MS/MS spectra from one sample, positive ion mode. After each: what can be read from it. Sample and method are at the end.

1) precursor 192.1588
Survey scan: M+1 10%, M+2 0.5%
1. 98.097(226) [C6H12N+ (C3H10O3 lost)]
2. 116.107(110) [C6H14NO+ (C3H8O2 lost)]
3. 156.138(282) [C9H18NO+ (2 H2O lost)]
4. 174.149(999) [C9H20NO2+ (H2O lost)]
5. 192.159(896) [C9H22NO3+ (precursor)]
-> Neutral formula C9H21NO3 ([M+H]+); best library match Triisopropanolamine, SMILES C(C(C)O)N(CC(C)O)CC(C)O. Isomers are not excluded. RT = 118 s Collision energy 35.

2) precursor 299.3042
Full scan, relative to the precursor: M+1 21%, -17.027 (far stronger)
1. 57.071(215) [C4H9+]
2. 67.055(131) [C5H7+]
3. 69.070(596) [C5H9+]
4. 71.086(314) [C5H11+]
5. 81.070(401) [C6H9+]
6. 83.086(791) [C6H11+]
7. 85.101(155) [C6H13+]
8. 86.060(159) [C4H8NO+]
9. 93.070(181) [C7H9+]
10. 95.086(554) [C7H11+]
11. 97.065(221) [C6H9O+]
12. 97.101(999) [C7H13+]
13. 100.076(321) [C5H10NO+]
14. 107.086(199) [C8H11+]
15. 109.101(356) [C8H13+]
16. 111.080(300) [C7H11O+]
17. 111.117(454) [C8H15+]
18. 114.091(326) [C6H12NO+]
19. 121.101(429) [C9H13+]
20. 123.117(183) [C9H15+]
21. 125.096(164) [C8H13O+]
22. 125.132(90) [C9H17+]
23. 128.106(216) [C7H14NO+]
24. 135.117(476) [C10H15+]
25. 137.133(105) [C10H17+]
26. 139.111(168) [C9H15O+]
27. 142.122(94) [C8H16NO+]
28. 149.132(374) [C11H17+]
29. 153.127(79) [C10H17O+]
30. 163.147(194) [C12H19+]
31. 177.164(128)
32. 191.179(153)
33. 240.269(81) [C16H34N+ (C2H5NO lost)]
34. 247.242(390)
35. 265.252(264)
36. 282.279(321) [C18H36NO+ (NH3 lost)]
-> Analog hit: FA 18:1 amide | [M+H]+ | delta +17.0265 | +H3N. That gives C18H39N2O+. Most simply ammonia added, most simply the ammonium adduct of the same compound, position undetermined. RT = 112 s Collision energy 35.

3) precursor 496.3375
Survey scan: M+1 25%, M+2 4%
1. 86.097(113) [C5H12N+]
2. 104.107(403) [C5H14NO+]
3. 125.000(46) [C2H6O4P+]
4. 184.073(999) [C5H15NO4P+]
-> LPC 16:0, C24H50NO7P, [M+H]+; lysophosphatidylcholine by its class-specific fragments. RT = 131 s Collision energy 35.

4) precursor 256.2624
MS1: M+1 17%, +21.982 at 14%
1. 57.071(17) [C4H9+]
2. 69.070(7) [C5H9+]
3. 71.086(14) [C5H11+]
4. 74.060(14) [C3H8NO+]
5. 83.086(7) [C6H11+]
6. 85.101(9) [C6H13+]
7. 88.076(87) [C4H10NO+]
8. 89.060(9)
9. 97.101(6) [C7H13+]
10. 100.076(10) [C5H10NO+]
11. 102.092(58) [C5H12NO+]
12. 116.107(19) [C6H14NO+]
13. 130.122(10) [C7H16NO+]
14. 158.154(5) [C9H20NO+ (C7H14 lost)]
15. 172.168(6)
16. 174.148(6)
17. 186.184(7) [C11H24NO+ (C5H10 lost)]
18. 239.140(6)
19. 256.263(999) [C16H34NO+ (precursor)]
-> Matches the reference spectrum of Palmitamide. Formula C16H33NO, ion [M+H]+, structure CCCCCCCCCCCCCCCC(N)=O. Shorthand FA 16:0 amide. Chain, branch and double-bond positions are not determined. Compound class: Lipids and lipid-like molecules > Fatty Acyls. RT = 115 s Collision energy 35.

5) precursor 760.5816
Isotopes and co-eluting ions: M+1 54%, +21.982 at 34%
1. 86.097(82) [C5H12N+]
2. 125.000(46) [C2H6O4P+]
3. 184.073(999) [C5H15NO4P+]
-> PC 34:1, C42H82NO8P, [M+H]+; phosphatidylcholine by its class-specific fragments. RT = 115 s Collision energy 35.

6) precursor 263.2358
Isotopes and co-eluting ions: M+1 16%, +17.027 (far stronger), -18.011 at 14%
1. 57.071(55) [C4H9+]
2. 67.055(450) [C5H7+]
3. 69.070(128) [C5H9+]
4. 79.055(73) [C6H7+]
5. 81.070(809) [C6H9+]
6. 83.086(146) [C6H11+]
7. 91.054(120) [C7H7+]
8. 93.070(159) [C7H9+]
9. 95.086(999) [C7H11+]
10. 97.065(54) [C6H9O+]
11. 97.102(106) [C7H13+]
12. 99.081(68) [C6H11O+]
13. 105.070(98) [C8H9+]
14. 107.086(180) [C8H11+]
15. 109.101(699) [C8H13+]
16. 111.081(70) [C7H11O+]
17. 113.096(63) [C7H13O+]
18. 119.086(134) [C9H11+]
19. 120.081(48)
20. 121.101(227) [C9H13+]
21. 123.117(384) [C9H15+]
22. 127.112(54) [C8H15O+]
23. 133.101(236) [C10H13+]
24. 135.117(146) [C10H15+]
25. 137.132(162) [C10H17+]
26. 147.116(193) [C11H15+]
27. 149.132(189) [C11H17+]
28. 151.148(140) [C11H19+]
29. 161.132(185) [C12H17+]
30. 163.148(122) [C12H19+]
31. 165.164(127) [C12H21+ (C6H10O lost)]
32. 175.148(147) [C13H19+ (C5H12O lost)]
33. 179.180(47) [C13H23+ (C5H8O lost)]
34. 189.164(75) [C14H21+ (C4H10O lost)]
35. 245.226(455) [C18H29+ (H2O lost)]
36. 263.236(594) [C18H31O+ (precursor)]
-> Composition C18H31O+; not identified further. Class: Fatty Acyls. Estimated probability 1.00. RT = 118 s Collision energy 35.

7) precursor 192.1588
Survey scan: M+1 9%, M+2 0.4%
1. 98.097(271) [C6H12N+ (C3H10O3 lost)]
2. 116.107(133) [C6H14NO+ (C3H8O2 lost)]
3. 156.138(250) [C9H18NO+ (2 H2O lost)]
4. 174.148(999) [C9H20NO2+ (H2O lost)]
5. 192.159(978) [C9H22NO3+ (precursor)]
-> C9H21NO3, seen as [M+H]+. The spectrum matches Triisopropanolamine, OC(C)CN(CC(C)O)CC(C)O (MSI level 2). RT = 140 s Collision energy 35.

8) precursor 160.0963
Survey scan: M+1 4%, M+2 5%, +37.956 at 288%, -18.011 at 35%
1. 58.066(999) [C3H8N+]
2. 85.065(495) [C5H9O+ (C2H5NO2 lost)]
3. 89.002(440)
4. 98.097(506) [C6H12N+ (CH2O3 lost)]
5. 116.054(524)
-> Composition C7H14NO3+; not identified further. Estimated probability 0.92. RT = 159 s Collision energy 35.
Possible structures (probability): 4-hydroxy-1,1-dimethyl-3-pyrrolidin-1-iumcarboxylic acid, C[N+]1(C)CC(O)C(C(=O)[O-])C1 as [M+H]+, p=0.07; 3-hydroxy-1,1-dimethylpyrrolidin-1-ium-2-carboxylate, C[N+]1(C)CCC(O)C1C(=O)[O-] as [M+H]+, p=0.05; 1,1-dimethylpyrrolidin-1-ium-2-carboperoxoic acid, C[N+]1(C)CCCC1C(=O)OO as [M]+, p=0.04; something else, p=0.84

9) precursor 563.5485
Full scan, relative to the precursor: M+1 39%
1. 57.070(213) [C4H9+]
2. 67.055(135) [C5H7+]
3. 69.070(581) [C5H9+]
4. 71.086(309) [C5H11+]
5. 81.070(410) [C6H9+]
6. 83.086(896) [C6H11+]
7. 85.102(209) [C6H13+]
8. 86.060(174) [C4H8NO+]
9. 93.070(152) [C7H9+]
10. 95.086(578) [C7H11+]
11. 97.065(244) [C6H9O+]
12. 97.101(999) [C7H13+]
13. 100.076(414) [C5H10NO+]
14. 107.085(218) [C8H11+]
15. 109.101(360) [C8H13+]
16. 111.081(272) [C7H11O+]
17. 111.117(500) [C8H15+]
18. 114.091(410) [C6H12NO+]
19. 121.101(489) [C9H13+]
20. 123.117(202) [C9H15+]
21. 125.096(270) [C8H13O+]
22. 125.132(149) [C9H17+]
23. 128.107(274) [C7H14NO+]
24. 135.116(667) [C10H15+]
25. 137.132(108) [C10H17+]
26. 139.111(211) [C9H15O+]
27. 142.122(150) [C8H16NO+]
28. 149.132(499) [C11H17+]
29. 153.127(146) [C10H17O+]
30. 156.138(111) [C9H18NO+]
31. 163.147(247) [C12H19+]
32. 177.164(176) [C13H21+]
33. 191.180(178) [C14H23+]
34. 247.242(624) [C18H31+]
35. 265.252(413) [C18H33O+]
36. 282.278(545) [C18H36NO+]
-> Composition C36H71N2O2+; not identified further. Class: Fatty Acyls. Estimated probability 1.00. RT = 112 s Collision energy 35.

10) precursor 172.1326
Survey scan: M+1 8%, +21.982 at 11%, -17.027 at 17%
1. 67.055(294) [C5H7+]
2. 95.086(58) [C7H11+ (C2H7NO2 lost)]
3. 109.101(999) [C8H13+ (CH5NO2 lost)]
4. 119.086(72) [C9H11+ (2 H2O + NH3 lost)]
5. 126.111(45)
6. 137.096(70) [C9H13O+ (H2O + NH3 lost)]
7. 155.106(95) [C9H15O2+ (NH3 lost)]
8. 172.133(105) [C9H18NO2+ (precursor)]
-> Ion C9H18NO2+, likely [M+NH4]+ of C9H14O2; structure open. Estimated probability 0.81. RT = 121 s Collision energy 35.

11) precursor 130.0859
1. 67.055(101) [C5H7+ (CH5NO2 lost)]
2. 70.066(681) [C4H8N+ (C2H4O2 lost)]
3. 72.027(127)
4. 81.003(108)
5. 84.045(297) [C4H6NO+ (C2H6O lost)]
6. 86.007(116)
7. 88.076(140) [C4H10NO+ (C2H2O lost)]
8. 112.076(185) [C6H10NO+ (H2O lost)]
9. 130.086(999) [C6H12NO2+ (precursor)]
-> Composition C6H12NO2+; not identified further. Estimated probability 1.00. RT = 146 s Collision energy 35.

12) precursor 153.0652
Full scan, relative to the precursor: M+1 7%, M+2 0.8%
1. 80.049(5) [C5H6N+ (C2H3NO2 lost)]
2. 92.050(9) [C6H6N+ (CH3NO2 lost)]
3. 108.044(6) [C6H6NO+ (CH3NO lost)]
4. 110.060(11) [C6H8NO+ (HNCO lost)]
5. 122.023(8) [C6H4NO2+ (CH5N lost)]
6. 126.055(16) [C6H8NO2+ (HCN lost)]
7. 136.039(26) [C7H6NO2+ (NH3 lost)]
8. 153.065(999) [C7H9N2O2+ (precursor)]
-> Best structure, with high confidence: N1-Methyl-2-pyridone-5-carboxamide, Cn1cc(C(N)=O)ccc1=O (C7H8N2O2, [M+H]+). Class: Pyridines and derivatives. Estimated probability 0.95. RT = 165 s Collision energy 35.
Possible structures for C7H8N2O2 [M+H]+ (probability): N1-Methyl-2-pyridone-5-carboxamide, Cn1cc(C(N)=O)ccc1=O, p=0.95; something else, p=0.05

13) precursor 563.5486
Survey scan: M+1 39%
1. 57.070(223) [C4H9+]
2. 67.055(140) [C5H7+]
3. 69.070(655) [C5H9+]
4. 71.086(312) [C5H11+]
5. 81.070(499) [C6H9+]
6. 83.086(986) [C6H11+]
7. 85.101(182) [C6H13+]
8. 86.060(162) [C4H8NO+]
9. 93.070(214) [C7H9+]
10. 95.086(663) [C7H11+]
11. 97.065(291) [C6H9O+]
12. 97.101(999) [C7H13+]
13. 100.076(398) [C5H10NO+]
14. 107.086(274) [C8H11+]
15. 109.101(390) [C8H13+]
16. 111.080(397) [C7H11O+]
17. 111.117(606) [C8H15+]
18. 114.091(511) [C6H12NO+]
19. 121.101(517) [C9H13+]
20. 123.116(256) [C9H15+]
21. 125.096(303) [C8H13O+]
22. 125.132(185) [C9H17+]
23. 128.107(320) [C7H14NO+]
24. 135.116(718) [C10H15+]
25. 137.132(124) [C10H17+]
26. 139.111(201) [C9H15O+]
27. 142.122(197) [C8H16NO+]
28. 149.132(529) [C11H17+]
29. 153.127(149) [C10H17O+]
30. 163.148(296) [C12H19+]
31. 165.164(115) [C12H21+]
32. 177.163(196) [C13H21+]
33. 191.179(165) [C14H23+]
34. 247.241(753) [C18H31+]
35. 265.252(419) [C18H33O+]
36. 282.278(756) [C18H36NO+]
-> Composition C36H71N2O2+; not identified further. Class: Fatty Acyls. Estimated probability 1.00. RT = 134 s Collision energy 35.

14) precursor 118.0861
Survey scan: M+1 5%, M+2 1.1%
1. 58.066(34) [C3H8N+ (C2H4O2 lost)]
2. 59.074(29)
3. 72.045(9) [C3H6NO+ (C2H6O lost)]
4. 76.076(17) [C3H10NO+ (C2H2O lost)]
5. 100.076(18) [C5H10NO+ (H2O lost)]
6. 118.086(999) [C5H12NO2+ (precursor)]
-> Composition C5H12NO2+; not identified further. Class: Carboxylic acids and derivatives. Estimated probability 1.00. RT = 140 s Collision energy 35.

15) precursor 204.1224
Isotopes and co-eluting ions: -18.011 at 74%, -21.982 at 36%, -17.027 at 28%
1. 86.097(999) [C5H12N+]
2. 90.055(662) [C3H8NO2+]
3. 113.939(258)
4. 123.080(306) [C8H11O+ (CH7NO3 lost)]
5. 123.115(235)
6. 151.075(431) [C9H11O2+ (2 H2O + NH3 lost)]
7. 158.118(879) [C8H16NO2+ (CH2O2 lost)]
8. 169.086(653) [C9H13O3+ (H2O + NH3 lost)]
9. 186.056(334)
10. 186.112(274) [C9H16NO3+ (H2O lost)]
-> Composition C9H18NO4+; not identified further. Class: Carboxylic acids and derivatives. Estimated probability 0.99. RT = 137 s Collision energy 35.

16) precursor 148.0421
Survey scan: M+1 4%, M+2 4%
1. 56.050(141) [C3H6N+ (C2H4O2S lost)]
2. 86.060(999) [C4H8NO+ (CH2OS lost)]
3. 88.040(391) [C3H6NO2+ (C2H4S lost)]
4. 92.948(118)
5. 104.033(147)
6. 132.102(194)
7. 133.013(178)
8. 133.031(189)
9. 133.939(147)
-> Composition C5H10NO2S+; not identified further. Estimated probability 0.99. RT = 143 s Collision energy 35.

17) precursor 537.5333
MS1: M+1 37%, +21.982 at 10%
1. 83.086(57) [C6H11+]
2. 97.101(60) [C7H13+]
3. 256.263(999) [C16H34NO+]
-> Composition C34H69N2O2+; not identified further. Estimated probability 0.90. RT = 115 s Collision energy 35.

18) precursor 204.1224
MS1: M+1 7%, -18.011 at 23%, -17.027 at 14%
1. 72.045(119) [C3H6NO+]
2. 73.065(268) [C4H9O+]
3. 83.049(110) [C5H7O+]
4. 86.097(124) [C5H12N+]
5. 90.055(999) [C3H8NO2+]
6. 93.112(94)
7. 115.075(188) [C6H11O2+ (C3H7NO2 lost)]
8. 141.090(109) [C8H13O2+ (CH5NO2 lost)]
9. 142.090(92)
10. 149.168(87)
11. 159.102(131) [C8H15O3+ (CH3NO lost)]
12. 169.084(137)
-> Composition C9H18NO4+; not identified further. Estimated probability 0.99. RT = 159 s Collision energy 35.

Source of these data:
Species: Mus musculus
Acquired on: Thermo Q Exactive Orbitrap
Study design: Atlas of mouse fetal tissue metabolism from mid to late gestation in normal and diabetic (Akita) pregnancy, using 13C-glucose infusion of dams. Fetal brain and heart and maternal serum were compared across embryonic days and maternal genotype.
Run details: health: normal pregnancy (euglycemic); time: embryonic day 18; material: fetal brain; treatment: 13C-glucose infusion of dam for 3 hours; genotype: wild type dam
Data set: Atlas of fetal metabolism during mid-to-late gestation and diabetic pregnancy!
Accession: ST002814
